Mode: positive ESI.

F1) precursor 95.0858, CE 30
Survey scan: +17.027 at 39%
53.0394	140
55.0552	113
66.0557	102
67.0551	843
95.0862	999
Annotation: Composition C7H11+; not identified further. RT 8.4 min.
Peak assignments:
95.0862: C7H11+ precursor
67.0551: C5H7+ (C2H4 lost)
55.0552: C4H7+ (C3H4 lost)
53.0394: C4H5+ (C3H6 lost)

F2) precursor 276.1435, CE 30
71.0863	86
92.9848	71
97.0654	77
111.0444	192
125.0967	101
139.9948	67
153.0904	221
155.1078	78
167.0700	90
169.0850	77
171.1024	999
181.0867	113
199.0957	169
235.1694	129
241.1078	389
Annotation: Ion C12H22NO6+, likely [M+NH4]+ of C12H18O6; structure open. RT 8.5 min.
Peak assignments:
241.1078: C12H17O5+ (H2O + NH3 lost)
181.0867: C10H13O3+ (C2H9NO3 lost)
171.1024: C9H15O3+
167.0700: C9H11O3+
155.1078: C9H15O2+
125.0967: C8H13O+
111.0444: C6H7O2+
97.0654: C6H9O+
71.0863: C5H11+

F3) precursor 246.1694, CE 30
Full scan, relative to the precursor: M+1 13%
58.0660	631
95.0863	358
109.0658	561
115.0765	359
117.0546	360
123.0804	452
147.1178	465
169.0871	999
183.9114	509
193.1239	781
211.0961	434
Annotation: Composition C12H24NO4+; not identified further. RT 8.5 min.
Peak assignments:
193.1239: C12H17O2+ (2 H2O + NH3 lost)
169.0871: C9H13O3+ (C3H11NO lost)
147.1178: C11H15+ (CH9NO4 lost)
123.0804: C8H11O+
117.0546: C5H9O3+
115.0765: C6H11O2+
109.0658: C7H9O+
95.0863: C7H11+

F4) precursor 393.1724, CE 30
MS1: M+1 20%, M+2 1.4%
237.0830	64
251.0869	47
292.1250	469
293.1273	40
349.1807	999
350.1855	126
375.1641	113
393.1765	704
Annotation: Level 2: Sparfloxacin | C19H22F2N4O3 | [M+H]+ | CC1CN(c2c(F)c(N)c3c(=O)c(C(=O)O)cn(C4CC4)c3c2F)CC(C)N1. RT 8.6 min.
Peak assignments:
393.1765: C19H23F2N4O3+ precursor
375.1641: C19H21F2N4O2+ (H2O lost)
292.1250: C18H15FN3+
251.0869: C17H12FO+

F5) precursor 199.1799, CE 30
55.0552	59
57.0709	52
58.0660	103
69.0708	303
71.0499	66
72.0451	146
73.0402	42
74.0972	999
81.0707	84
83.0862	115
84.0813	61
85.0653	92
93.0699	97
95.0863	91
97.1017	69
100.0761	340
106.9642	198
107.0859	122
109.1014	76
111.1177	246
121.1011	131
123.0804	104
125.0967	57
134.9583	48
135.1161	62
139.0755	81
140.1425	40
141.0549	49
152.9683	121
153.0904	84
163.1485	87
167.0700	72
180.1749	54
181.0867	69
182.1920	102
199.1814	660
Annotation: Ion C11H23N2O+, likely [M+H]+ of C11H22N2O; structure open. RT 8.6 min.
Peak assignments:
199.1814: C11H23N2O+ precursor
125.0967: C8H13O+ (C3H10N2 lost)
121.1011: C9H13+ (C2H10N2O lost)
111.1177: C8H15+ (C3H8N2O lost)
109.1014: C8H13+ (C3H10N2O lost)
107.0859: C8H11+ (C3H12N2O lost)
100.0761: C5H10NO+ (C6H13N lost)
97.1017: C7H13+
95.0863: C7H11+
93.0699: C7H9+
85.0653: C5H9O+
84.0813: C5H10N+
83.0862: C6H11+
81.0707: C6H9+
74.0972: C4H12N+
73.0402: C2H5N2O+
72.0451: C3H6NO+
71.0499: C4H7O+
69.0708: C5H9+
58.0660: C3H8N+
57.0709: C4H9+
55.0552: C4H7+
Possible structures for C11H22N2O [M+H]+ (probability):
0.16 3-cyclohexyl-1,1-diethylurea, CCN(CC)C(=O)NC1CCCCC1
0.84 something else

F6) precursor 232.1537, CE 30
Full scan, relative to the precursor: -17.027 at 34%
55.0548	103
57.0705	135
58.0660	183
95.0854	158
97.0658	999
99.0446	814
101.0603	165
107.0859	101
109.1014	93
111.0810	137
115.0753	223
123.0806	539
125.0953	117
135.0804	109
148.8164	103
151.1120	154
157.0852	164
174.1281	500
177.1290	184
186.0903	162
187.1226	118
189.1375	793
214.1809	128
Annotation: Composition C11H22NO4+; not identified further. RT 8.6 min.
Peak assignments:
151.1120: C10H15O+ (CH7NO3 lost)
135.0804: C9H11O+ (C2H11NO3 lost)
123.0806: C8H11O+
115.0753: C6H11O2+
111.0810: C7H11O+
109.1014: C8H13+
107.0859: C8H11+
101.0603: C5H9O2+
99.0446: C5H7O2+
97.0658: C6H9O+
95.0854: C7H11+
57.0705: C4H9+
55.0548: C4H7+

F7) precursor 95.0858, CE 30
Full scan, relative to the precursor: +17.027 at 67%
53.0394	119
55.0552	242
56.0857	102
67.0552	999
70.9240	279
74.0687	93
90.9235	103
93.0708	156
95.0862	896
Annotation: Composition C7H11+; not identified further. RT 8.7 min.
Peak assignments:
95.0862: C7H11+ precursor
67.0552: C5H7+ (C2H4 lost)
55.0552: C4H7+ (C3H4 lost)
53.0394: C4H5+ (C3H6 lost)

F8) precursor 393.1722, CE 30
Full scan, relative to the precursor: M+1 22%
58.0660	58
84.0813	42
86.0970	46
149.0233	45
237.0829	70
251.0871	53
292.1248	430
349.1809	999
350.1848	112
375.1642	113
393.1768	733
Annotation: C19H22F2N4O3, seen as [M+H]+. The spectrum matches Sparfloxacin, CC1CN(c2c(F)c(N)c3c(=O)c(C(=O)O)cn(C4CC4)c3c2F)CC(C)N1 (MSI level 2). RT 8.7 min.
Peak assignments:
393.1768: C19H23F2N4O3+ precursor
375.1642: C19H21F2N4O2+ (H2O lost)
292.1248: C18H15FN3+
251.0871: C17H12FO+
84.0813: C5H10N+
58.0660: C3H8N+

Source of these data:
Sample origin: Homo sapiens
Acquired on: Agilent 6545 QTOF
Genotype: control (empty vector)
Strain: MDA-MB-231
Extract: 80% methanol
Material: breast cancer cells
Sample: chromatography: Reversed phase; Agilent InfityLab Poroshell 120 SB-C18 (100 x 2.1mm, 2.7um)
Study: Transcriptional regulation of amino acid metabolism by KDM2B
